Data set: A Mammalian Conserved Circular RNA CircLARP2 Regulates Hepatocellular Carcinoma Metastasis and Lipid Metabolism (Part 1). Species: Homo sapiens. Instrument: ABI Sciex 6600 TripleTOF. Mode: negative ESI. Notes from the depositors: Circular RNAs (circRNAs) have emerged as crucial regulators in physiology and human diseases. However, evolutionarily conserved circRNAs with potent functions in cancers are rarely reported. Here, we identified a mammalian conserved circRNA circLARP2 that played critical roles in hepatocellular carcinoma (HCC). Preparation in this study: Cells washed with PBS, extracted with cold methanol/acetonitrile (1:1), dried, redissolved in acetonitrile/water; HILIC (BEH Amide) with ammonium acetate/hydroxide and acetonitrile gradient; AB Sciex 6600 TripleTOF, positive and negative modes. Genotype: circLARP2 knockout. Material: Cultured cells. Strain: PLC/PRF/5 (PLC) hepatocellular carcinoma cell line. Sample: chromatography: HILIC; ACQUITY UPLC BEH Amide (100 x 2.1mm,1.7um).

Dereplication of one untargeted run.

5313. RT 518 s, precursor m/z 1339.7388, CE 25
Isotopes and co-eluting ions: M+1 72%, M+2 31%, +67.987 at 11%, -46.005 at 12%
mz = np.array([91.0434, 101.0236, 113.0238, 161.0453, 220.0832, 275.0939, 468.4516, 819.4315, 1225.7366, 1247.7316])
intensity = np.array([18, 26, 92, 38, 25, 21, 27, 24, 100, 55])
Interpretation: Composition C62H110F3N2O25-; not identified further. Another ion of the same compound would help confirm this. Confidence 0.90.
Fragment ions: 220.0832: C8H14NO6-; 161.0453: C6H9O5-; 113.0238: C5H5O3-

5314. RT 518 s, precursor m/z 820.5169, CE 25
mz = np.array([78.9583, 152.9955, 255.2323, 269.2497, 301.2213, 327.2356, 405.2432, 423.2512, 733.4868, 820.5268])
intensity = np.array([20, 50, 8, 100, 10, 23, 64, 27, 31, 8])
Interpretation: Level 3: PS 17:0_22:6 | C45H76NO10P | [M-H]-. Double-bond positions are not determined.
Fragment ions: 405.2432: C20H38O6P-; 269.2497: C17H33O2-; 152.9955: C3H6O5P-; 78.9583: O3P-

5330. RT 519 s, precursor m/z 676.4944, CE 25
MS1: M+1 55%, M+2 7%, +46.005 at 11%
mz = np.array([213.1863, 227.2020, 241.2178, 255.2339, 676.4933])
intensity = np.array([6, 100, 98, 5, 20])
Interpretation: Composition C36H71NO8P-; not identified further. Likely class: Glycerophospholipids. Confidence 1.00.
Fragment ions: 676.4933: C36H71NO8P- precursor; 255.2339: C16H31O2-; 241.2178: C15H29O2-; 227.2020: C14H27O2-; 213.1863: C13H25O2-

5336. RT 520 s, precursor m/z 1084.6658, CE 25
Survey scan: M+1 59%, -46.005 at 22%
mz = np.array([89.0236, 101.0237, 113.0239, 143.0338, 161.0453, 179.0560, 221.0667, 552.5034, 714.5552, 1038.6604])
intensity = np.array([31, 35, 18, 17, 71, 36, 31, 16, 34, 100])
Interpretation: Composition C53H98NO21-; not identified further. Confidence 0.90.
Fragment ions: 1038.6604: C52H96NO19- loss of CH2O2; 714.5552: C40H76NO9-; 221.0667: C8H13O7-; 179.0560: C6H11O6-; 161.0453: C6H9O5-; 113.0239: C5H5O3-

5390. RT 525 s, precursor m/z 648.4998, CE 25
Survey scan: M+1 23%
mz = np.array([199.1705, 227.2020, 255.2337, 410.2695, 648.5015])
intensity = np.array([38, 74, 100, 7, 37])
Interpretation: Composition C35H71NO7P-; not identified further. Likely class: Glycerophospholipids. Confidence 0.99.
Fragment ions: 648.5015: C35H71NO7P- precursor; 410.2695: C19H41NO6P-; 255.2337: C16H31O2-; 227.2020: C14H27O2-; 199.1705: C12H23O2-

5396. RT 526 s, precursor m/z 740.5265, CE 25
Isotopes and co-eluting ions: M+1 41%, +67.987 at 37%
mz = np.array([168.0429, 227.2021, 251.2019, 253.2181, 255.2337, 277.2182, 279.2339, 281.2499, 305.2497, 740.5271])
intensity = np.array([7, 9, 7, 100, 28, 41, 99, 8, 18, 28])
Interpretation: Ion C41H75NO8P-, likely [M-H]- of C41H76NO8P; structure open. Confidence 1.00.
Fragment ions: 740.5271: C41H75NO8P- precursor; 305.2497: C20H33O2-; 281.2499: C18H33O2-; 279.2339: C18H31O2-; 277.2182: C18H29O2-; 255.2337: C16H31O2-; 253.2181: C16H29O2-; 251.2019: C16H27O2-; 227.2021: C14H27O2-; 168.0429: C4H11NO4P-
Candidates for C41H76NO8P [M-H]-, with the chance of each: 13% CCCCCC=CCC=CCCCCCCCC(=O)OCC(COP(=O)(O)OCCN(C)C)OC(=O)CCCCCCCC=CCCCCCC; 5% CCCCCC=CCC=CCCCCCCCC(=O)OC(COC(=O)CCCCCCCC=CCCCCCC)COP(=O)(O)OCCN(C)C; 82% something else

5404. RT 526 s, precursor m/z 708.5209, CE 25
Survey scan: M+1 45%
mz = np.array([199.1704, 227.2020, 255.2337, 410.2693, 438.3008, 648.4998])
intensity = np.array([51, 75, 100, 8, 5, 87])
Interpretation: Composition C37H75NO9P-; not identified further. Likely class: Glycerophospholipids. Confidence 1.00.
Fragment ions: 648.4998: C35H71NO7P- loss of C2H4O2; 438.3008: C21H45NO6P-; 410.2693: C19H41NO6P-; 255.2337: C16H31O2-; 227.2020: C14H27O2-; 199.1704: C12H23O2-

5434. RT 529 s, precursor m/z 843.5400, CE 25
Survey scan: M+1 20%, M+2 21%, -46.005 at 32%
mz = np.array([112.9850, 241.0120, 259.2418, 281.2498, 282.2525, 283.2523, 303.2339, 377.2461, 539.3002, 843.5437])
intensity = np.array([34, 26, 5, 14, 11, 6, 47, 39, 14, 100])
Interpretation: Composition C45H80O12P-; not identified further. Likely class: Glycerophospholipids. Confidence 0.99.
Fragment ions: 843.5437: C45H80O12P- precursor; 539.3002: C25H48O10P-; 303.2339: C20H31O2-; 281.2498: C18H33O2-; 241.0120: C6H10O8P-

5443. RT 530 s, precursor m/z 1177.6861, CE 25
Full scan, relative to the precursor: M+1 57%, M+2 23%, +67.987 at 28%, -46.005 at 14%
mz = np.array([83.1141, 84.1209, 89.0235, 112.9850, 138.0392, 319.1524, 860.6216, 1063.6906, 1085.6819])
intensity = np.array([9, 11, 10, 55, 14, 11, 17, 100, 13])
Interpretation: Composition C56H100F3N2O20-; not identified further. Another ion of the same compound would help confirm this. Confidence 0.91.
Fragment ions: 112.9850: C2F3O2-

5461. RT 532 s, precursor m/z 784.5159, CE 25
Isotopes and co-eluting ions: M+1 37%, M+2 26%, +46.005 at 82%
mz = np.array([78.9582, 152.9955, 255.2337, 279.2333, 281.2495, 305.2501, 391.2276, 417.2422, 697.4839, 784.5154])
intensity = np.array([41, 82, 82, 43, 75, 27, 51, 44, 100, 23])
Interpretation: phosphatidylserine; PS 36:3; C42H76NO10P; [M-H]-.
Fragment ions: 784.5154: C42H75NO10P- precursor; 697.4839: C39H70O8P- loss of C3H5NO2; 417.2422: C21H38O6P-; 391.2276: C19H36O6P-; 305.2501: C20H33O2-; 281.2495: C18H33O2-; 279.2333: C18H31O2-; 255.2337: C16H31O2-; 152.9955: C3H6O5P-

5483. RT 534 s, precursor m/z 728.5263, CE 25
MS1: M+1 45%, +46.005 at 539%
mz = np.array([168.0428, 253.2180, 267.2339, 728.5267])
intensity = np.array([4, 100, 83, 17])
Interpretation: Composition C40H75NO8P-; not identified further. Likely class: Glycerophospholipids. Confidence 1.00.
Fragment ions: 728.5267: C40H75NO8P- precursor; 267.2339: C17H31O2-; 253.2180: C16H29O2-; 168.0428: C4H11NO4P-

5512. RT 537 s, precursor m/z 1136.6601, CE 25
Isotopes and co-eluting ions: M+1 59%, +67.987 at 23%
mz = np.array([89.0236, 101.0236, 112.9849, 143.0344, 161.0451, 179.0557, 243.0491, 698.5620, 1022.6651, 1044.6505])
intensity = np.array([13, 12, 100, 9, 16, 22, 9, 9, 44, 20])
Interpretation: Composition C54H97F3NO20-; not identified further. Likely class: Sphingolipids. Another ion of the same compound would help confirm this. Confidence 0.96.
Fragment ions: 698.5620: C37H77FNO9-; 161.0451: C6H9O5-; 143.0344: C6H7O4-; 112.9849: C2F3O2-

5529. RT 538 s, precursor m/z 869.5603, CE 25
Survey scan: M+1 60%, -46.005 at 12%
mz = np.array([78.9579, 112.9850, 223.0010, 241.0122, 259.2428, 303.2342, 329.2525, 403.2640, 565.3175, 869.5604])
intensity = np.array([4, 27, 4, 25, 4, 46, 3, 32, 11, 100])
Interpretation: Composition C47H82O12P-; not identified further. Likely class: Glycerophospholipids. Confidence 1.00.
Fragment ions: 869.5604: C47H82O12P- precursor; 565.3175: C27H50O10P-; 403.2640: C21H40O5P-; 303.2342: C20H31O2-; 241.0122: C6H10O8P-; 223.0010: C6H8O7P-

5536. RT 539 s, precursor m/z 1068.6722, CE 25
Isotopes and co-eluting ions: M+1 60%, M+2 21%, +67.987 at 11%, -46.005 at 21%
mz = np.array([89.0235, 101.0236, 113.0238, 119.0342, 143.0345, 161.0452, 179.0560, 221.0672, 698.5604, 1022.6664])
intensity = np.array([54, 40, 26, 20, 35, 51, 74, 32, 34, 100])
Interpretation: Composition C53H98NO20-; not identified further. Likely class: Sphingolipids. Confidence 0.97.
Fragment ions: 1022.6664: C52H96NO18- loss of CH2O2; 698.5604: C40H76NO8-; 221.0672: C8H13O7-; 179.0560: C6H11O6-; 161.0452: C6H9O5-; 143.0345: C6H7O4-; 113.0238: C5H5O3-

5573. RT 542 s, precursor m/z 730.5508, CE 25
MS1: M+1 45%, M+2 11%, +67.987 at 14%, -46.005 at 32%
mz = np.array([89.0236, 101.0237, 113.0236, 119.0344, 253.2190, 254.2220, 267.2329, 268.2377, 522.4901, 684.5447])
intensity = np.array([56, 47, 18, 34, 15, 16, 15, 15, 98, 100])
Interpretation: Composition C40H76NO10-; not identified further. Confidence 0.96.
Fragment ions: 684.5447: C39H74NO8- loss of CH2O2; 522.4901: C33H64NO3-; 267.2329: C17H31O2-; 253.2190: C16H29O2-; 119.0344: C4H7O4-; 101.0237: C4H5O3-

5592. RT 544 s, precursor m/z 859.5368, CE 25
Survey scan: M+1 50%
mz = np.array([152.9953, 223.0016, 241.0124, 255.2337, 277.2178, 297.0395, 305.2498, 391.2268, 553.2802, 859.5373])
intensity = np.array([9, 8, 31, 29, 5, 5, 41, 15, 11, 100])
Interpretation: PI 16:0_20:3, C45H81O13P, [M-H]-; phosphatidylinositol by its class-specific fragments.
Fragment ions: 859.5373: C45H80O13P- precursor; 553.2802: C25H46O11P-; 391.2268: C19H36O6P-; 305.2498: C20H33O2-; 297.0395: C9H14O9P-; 277.2178: C18H29O2-; 255.2337: C16H31O2-; 241.0124: C6H10O8P-; 223.0016: C6H8O7P-; 152.9953: C3H6O5P-

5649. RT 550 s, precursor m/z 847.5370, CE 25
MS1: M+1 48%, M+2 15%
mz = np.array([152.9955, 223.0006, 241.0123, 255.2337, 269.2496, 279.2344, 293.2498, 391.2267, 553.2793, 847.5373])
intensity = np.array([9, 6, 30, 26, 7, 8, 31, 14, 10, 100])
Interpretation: Fragments are those of a phosphatidylinositol. Mass fits PI 16:0_19:2, C44H81O13P, as [M-H]-.
Fragment ions: 847.5373: C44H80O13P- precursor; 553.2793: C25H46O11P-; 391.2267: C19H36O6P-; 293.2498: C19H33O2-; 279.2344: C18H31O2-; 269.2496: C17H33O2-; 255.2337: C16H31O2-; 241.0123: C6H10O8P-; 152.9955: C3H6O5P-

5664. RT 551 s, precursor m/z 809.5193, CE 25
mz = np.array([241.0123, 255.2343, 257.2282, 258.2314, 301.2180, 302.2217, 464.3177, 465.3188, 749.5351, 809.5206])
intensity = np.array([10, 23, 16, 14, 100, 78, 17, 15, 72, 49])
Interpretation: Level 3: PI 16:0_16:0 | C41H79O13P | [M-H]-.
Fragment ions: 809.5206: C41H78O13P- precursor; 301.2180: C20H29O2-; 257.2282: C19H29-; 255.2343: C16H31O2-; 241.0123: C6H10O8P-

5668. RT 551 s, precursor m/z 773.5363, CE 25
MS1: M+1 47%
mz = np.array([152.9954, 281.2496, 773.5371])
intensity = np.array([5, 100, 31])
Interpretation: Head-group and chain ions give phosphatidylglycerol (or its isomer BMP): PG 18:1_18:1, C42H79O10P, [M-H]-.
Fragment ions: 773.5371: C42H78O10P- precursor; 281.2496: C18H33O2-; 152.9954: C3H6O5P-

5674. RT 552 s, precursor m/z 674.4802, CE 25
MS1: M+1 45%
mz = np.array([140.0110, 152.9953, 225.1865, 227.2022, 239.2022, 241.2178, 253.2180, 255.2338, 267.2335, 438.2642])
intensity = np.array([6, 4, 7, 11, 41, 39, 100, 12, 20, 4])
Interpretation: Fragments are those of a phosphatidylethanolamine. Mass fits PE 15:0_16:1, C36H70NO8P, as [M-H]-.
Fragment ions: 438.2642: C20H41NO7P-; 267.2335: C17H31O2-; 255.2338: C16H31O2-; 253.2180: C16H29O2-; 241.2178: C15H29O2-; 239.2022: C15H27O2-; 227.2022: C14H27O2-; 225.1865: C14H25O2-; 152.9953: C3H6O5P-

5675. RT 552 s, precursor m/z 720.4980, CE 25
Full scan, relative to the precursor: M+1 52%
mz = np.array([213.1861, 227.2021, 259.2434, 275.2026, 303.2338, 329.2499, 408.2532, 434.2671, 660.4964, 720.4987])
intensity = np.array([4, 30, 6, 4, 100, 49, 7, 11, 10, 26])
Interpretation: Ion C41H71NO7P-, likely [M-H]- of C41H72NO7P; structure open. Confidence 0.94.
Fragment ions: 720.4987: C41H71NO7P- precursor; 408.2532: C19H39NO6P-; 329.2499: C22H33O2-; 303.2338: C20H31O2-; 275.2026: C18H27O2-; 259.2434: C19H31-; 227.2021: C14H27O2-; 213.1861: C13H25O2-

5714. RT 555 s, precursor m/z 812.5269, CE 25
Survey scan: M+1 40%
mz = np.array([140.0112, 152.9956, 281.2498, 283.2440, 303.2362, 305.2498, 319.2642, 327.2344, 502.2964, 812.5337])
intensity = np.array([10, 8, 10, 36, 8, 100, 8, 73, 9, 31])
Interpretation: Level 3: PE 20:3_22:6 | C47H76NO8P | [M-H]-. Chain lengths come from the fragments; sn-positions and double-bond positions are open.
Fragment ions: 812.5337: C47H75NO8P- precursor; 327.2344: C22H31O2-; 319.2642: C21H35O2-; 305.2498: C20H33O2-; 283.2440: C21H31-; 281.2498: C18H33O2-; 152.9956: C3H6O5P-; 140.0112: C6H4O4-•

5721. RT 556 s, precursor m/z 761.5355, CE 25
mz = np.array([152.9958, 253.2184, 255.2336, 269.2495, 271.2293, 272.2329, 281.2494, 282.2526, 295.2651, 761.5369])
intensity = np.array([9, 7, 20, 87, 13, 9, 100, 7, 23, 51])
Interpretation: Fragments are those of a phosphatidylglycerol (or its isomer BMP). Mass fits PG 17:0_18:1, C41H79O10P, as [M-H]-.
Fragment ions: 761.5369: C41H78O10P- precursor; 295.2651: C19H35O2-; 281.2494: C18H33O2-; 271.2293: C16H31O3-; 269.2495: C17H33O2-; 255.2336: C16H31O2-; 253.2184: C16H29O2-; 152.9958: C3H6O5P-

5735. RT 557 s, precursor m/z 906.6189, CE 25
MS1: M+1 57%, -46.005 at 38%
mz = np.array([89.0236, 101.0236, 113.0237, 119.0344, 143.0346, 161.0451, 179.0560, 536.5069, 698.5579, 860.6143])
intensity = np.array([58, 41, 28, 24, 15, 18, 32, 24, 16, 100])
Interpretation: Composition C47H88NO15-; not identified further. Confidence 0.97.
Fragment ions: 860.6143: C46H86NO13- loss of CH2O2; 698.5579: C40H76NO8-; 536.5069: C34H66NO3-; 179.0560: C6H11O6-; 161.0451: C6H9O5-; 143.0346: C6H7O4-; 119.0344: C4H7O4-

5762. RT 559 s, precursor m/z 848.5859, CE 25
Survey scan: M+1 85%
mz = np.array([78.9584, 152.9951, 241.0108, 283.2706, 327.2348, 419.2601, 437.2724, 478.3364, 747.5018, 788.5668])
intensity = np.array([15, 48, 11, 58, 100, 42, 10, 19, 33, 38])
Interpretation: No confident match or formula.

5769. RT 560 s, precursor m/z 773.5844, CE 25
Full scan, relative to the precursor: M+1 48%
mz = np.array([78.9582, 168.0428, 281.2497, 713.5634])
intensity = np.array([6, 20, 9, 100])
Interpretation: sphingomyelin; SM 36:2;O2; C41H81N2O6P; [M+HCOO]-.
Fragment ions: 713.5634: C40H78N2O6P- loss of C2H4O2; 281.2497: C18H33O2-; 168.0428: C4H11NO4P-

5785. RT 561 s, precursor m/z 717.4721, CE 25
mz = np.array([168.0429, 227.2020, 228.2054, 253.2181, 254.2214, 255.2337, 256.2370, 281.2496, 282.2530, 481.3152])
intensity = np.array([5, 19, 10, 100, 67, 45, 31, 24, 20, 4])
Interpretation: Tentative composition C38H70O10P-.
Fragment ions: 281.2496: C18H33O2-; 255.2337: C16H31O2-; 253.2181: C16H29O2-; 227.2020: C14H27O2-

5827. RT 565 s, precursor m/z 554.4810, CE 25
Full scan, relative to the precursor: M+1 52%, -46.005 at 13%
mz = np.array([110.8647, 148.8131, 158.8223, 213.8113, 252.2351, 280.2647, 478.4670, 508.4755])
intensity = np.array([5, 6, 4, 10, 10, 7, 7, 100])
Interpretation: Composition C33H64NO5-; not identified further. Likely class: Sphingolipids. Confidence 1.00.
Fragment ions: 508.4755: C32H62NO3- loss of CH2O2; 280.2647: C18H34NO-

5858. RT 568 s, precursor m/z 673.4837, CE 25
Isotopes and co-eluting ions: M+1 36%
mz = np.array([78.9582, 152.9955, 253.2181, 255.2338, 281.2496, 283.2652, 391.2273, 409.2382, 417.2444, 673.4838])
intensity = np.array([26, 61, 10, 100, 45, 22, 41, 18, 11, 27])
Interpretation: Head-group and chain ions give phosphatidic acid: PA 16:0_18:1, C37H71O8P, [M-H]-.
Fragment ions: 673.4838: C37H70O8P- precursor; 409.2382: C19H38O7P-; 391.2273: C19H36O6P-; 283.2652: C18H35O2-; 281.2496: C18H33O2-; 255.2338: C16H31O2-; 253.2181: C16H29O2-; 152.9955: C3H6O5P-

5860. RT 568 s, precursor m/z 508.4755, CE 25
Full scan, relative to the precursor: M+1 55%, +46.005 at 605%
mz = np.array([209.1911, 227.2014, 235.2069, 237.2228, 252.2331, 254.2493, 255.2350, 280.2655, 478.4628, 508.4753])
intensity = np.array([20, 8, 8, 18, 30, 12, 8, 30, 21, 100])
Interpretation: Ion C32H62NO3-, likely [M-H]- of C32H63NO3; structure open. Likely class: Sphingolipids. Confidence 0.99.
Fragment ions: 508.4753: C32H62NO3- precursor; 280.2655: C18H34NO-; 254.2493: C16H32NO-; 252.2331: C16H30NO-; 237.2228: C16H29O-; 235.2069: C16H27O-; 227.2014: C14H27O2-; 209.1911: C14H25O-

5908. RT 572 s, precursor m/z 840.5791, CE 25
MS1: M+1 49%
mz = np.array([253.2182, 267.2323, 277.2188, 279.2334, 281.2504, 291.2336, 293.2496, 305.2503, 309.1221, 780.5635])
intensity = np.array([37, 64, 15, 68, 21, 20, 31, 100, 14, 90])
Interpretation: Tentative composition C46H83NO10P-.
Fragment ions: 309.1221: C15H19NO6-•; 305.2503: C20H33O2-; 293.2496: C19H33O2-; 291.2336: C19H31O2-; 281.2504: C18H33O2-; 279.2334: C18H31O2-; 277.2188: C18H29O2-; 253.2182: C16H29O2-

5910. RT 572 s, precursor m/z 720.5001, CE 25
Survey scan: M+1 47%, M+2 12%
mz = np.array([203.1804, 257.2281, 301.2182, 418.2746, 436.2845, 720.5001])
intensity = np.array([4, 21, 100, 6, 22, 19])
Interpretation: Composition C41H71NO7P-; not identified further. Likely class: Glycerophospholipids. Confidence 1.00.
Fragment ions: 720.5001: C41H71NO7P- precursor; 436.2845: C21H43NO6P-; 418.2746: C21H41NO5P-; 301.2182: C20H29O2-; 257.2281: C19H29-; 203.1804: C15H23-

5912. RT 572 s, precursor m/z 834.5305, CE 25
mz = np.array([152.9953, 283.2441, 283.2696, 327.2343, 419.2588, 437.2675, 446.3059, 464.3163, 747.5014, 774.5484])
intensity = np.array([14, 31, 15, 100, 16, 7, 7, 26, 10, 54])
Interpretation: Composition C46H77NO10P-; not identified further. Likely class: Glycerophospholipids. Confidence 0.95.
Fragment ions: 464.3163: C23H47NO6P-; 446.3059: C23H45NO5P-; 437.2675: C21H42O7P-; 419.2588: C21H40O6P-; 327.2343: C22H31O2-; 283.2441: C21H31-; 152.9953: C3H6O5P-

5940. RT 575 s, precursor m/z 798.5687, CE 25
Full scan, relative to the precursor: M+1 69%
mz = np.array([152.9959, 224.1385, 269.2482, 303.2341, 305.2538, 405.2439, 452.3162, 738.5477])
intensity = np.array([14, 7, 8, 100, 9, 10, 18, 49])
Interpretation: Ion C44H81NO9P-, likely [M+HCOO]- of C43H80NO7P; structure open. Likely class: Glycerophospholipids. Confidence 0.97.
Fragment ions: 738.5477: C42H77NO7P- loss of C2H4O2; 452.3162: C22H47NO6P-; 405.2439: C27H33O3-; 303.2341: C20H31O2-; 152.9959: C3H6O5P-

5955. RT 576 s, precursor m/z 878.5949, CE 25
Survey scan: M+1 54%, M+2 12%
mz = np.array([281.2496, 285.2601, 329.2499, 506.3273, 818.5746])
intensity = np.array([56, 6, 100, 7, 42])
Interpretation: phosphatidylcholine; PC 18:1_22:5; C48H84NO8P; [M+HCOO]-.
Fragment ions: 818.5746: C47H81NO8P- loss of C2H4O2; 506.3273: C25H49NO7P-; 329.2499: C22H33O2-; 285.2601: C21H33-; 281.2496: C18H33O2-

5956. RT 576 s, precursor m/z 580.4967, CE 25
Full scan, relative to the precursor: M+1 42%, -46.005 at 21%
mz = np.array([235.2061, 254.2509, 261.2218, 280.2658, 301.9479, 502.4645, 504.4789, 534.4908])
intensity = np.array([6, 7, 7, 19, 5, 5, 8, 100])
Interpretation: Composition C35H66NO5-; not identified further. Likely class: Fatty Acyls. Confidence 1.00.
Fragment ions: 534.4908: C34H64NO3- loss of CH2O2; 504.4789: C33H62NO2- loss of C2H4O3; 502.4645: C33H60NO2- loss of C2H6O3; 280.2658: C18H34NO-

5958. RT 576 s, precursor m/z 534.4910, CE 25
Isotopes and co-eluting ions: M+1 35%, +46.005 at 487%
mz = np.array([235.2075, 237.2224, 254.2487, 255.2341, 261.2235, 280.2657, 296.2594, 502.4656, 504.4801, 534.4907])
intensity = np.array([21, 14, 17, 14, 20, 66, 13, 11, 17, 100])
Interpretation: Composition C34H64NO3-; not identified further. Likely class: Sphingolipids. Confidence 1.00. Possibly an in-source product of 5956.
Fragment ions: 534.4907: C34H64NO3- precursor; 504.4801: C33H62NO2- loss of CH2O; 502.4656: C33H60NO2- loss of CH4O; 296.2594: C18H34NO2-; 280.2657: C18H34NO-; 261.2235: C18H29O-; 255.2341: C16H31O2-; 254.2487: C16H32NO-; 237.2224: C16H29O-; 235.2075: C16H27O-

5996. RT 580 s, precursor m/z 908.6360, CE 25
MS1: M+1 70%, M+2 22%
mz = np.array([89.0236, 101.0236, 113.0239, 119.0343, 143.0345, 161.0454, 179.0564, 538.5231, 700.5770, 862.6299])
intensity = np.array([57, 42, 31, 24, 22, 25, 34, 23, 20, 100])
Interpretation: Composition C47H90NO15-; not identified further. Likely class: Sphingolipids. Confidence 0.98.
Fragment ions: 862.6299: C46H88NO13- loss of CH2O2; 700.5770: C40H78NO8-; 538.5231: C34H68NO3-; 179.0564: C6H11O6-; 161.0454: C6H9O5-; 143.0345: C6H7O4-; 119.0343: C4H7O4-; 113.0239: C5H5O3-
